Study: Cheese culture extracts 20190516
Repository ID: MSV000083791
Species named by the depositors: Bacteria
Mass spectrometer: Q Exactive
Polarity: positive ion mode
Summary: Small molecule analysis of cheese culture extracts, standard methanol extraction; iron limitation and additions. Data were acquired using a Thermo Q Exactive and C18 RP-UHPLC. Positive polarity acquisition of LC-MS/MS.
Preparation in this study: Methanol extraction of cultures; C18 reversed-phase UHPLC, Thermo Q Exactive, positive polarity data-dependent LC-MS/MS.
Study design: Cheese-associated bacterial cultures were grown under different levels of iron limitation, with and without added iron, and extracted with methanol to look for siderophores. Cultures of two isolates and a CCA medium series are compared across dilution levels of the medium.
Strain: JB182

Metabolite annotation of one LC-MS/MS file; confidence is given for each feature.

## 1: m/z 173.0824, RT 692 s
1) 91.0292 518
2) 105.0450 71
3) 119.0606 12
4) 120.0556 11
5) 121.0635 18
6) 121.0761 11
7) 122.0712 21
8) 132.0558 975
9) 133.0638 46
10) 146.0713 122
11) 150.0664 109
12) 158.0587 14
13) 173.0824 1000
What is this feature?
Ion formula C9H9N4+; adduct and structure open.

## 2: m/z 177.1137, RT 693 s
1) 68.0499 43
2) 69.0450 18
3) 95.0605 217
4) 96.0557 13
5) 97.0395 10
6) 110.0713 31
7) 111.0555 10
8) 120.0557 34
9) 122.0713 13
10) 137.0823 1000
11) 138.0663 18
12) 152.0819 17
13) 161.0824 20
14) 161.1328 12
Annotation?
Ion formula C9H13N4+; adduct and structure open.

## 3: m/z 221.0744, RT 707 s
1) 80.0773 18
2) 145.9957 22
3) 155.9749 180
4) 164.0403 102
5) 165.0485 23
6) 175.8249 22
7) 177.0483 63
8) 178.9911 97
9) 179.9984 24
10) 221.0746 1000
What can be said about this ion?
No confident match or formula.

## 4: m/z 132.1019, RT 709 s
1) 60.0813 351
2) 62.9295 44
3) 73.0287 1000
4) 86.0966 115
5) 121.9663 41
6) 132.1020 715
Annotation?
Main product ions: 86.0966 C5H12N+, 73.0287 C3H5O2+, 60.0813 C3H10N+. Ion formula C6H14NO2+; adduct and structure open. Class: Organonitrogen compounds.
Possible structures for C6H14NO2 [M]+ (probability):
  2-formyloxyethyl(trimethyl)azanium, C[N+](C)(C)CCOC=O: 46%
  other: 54%
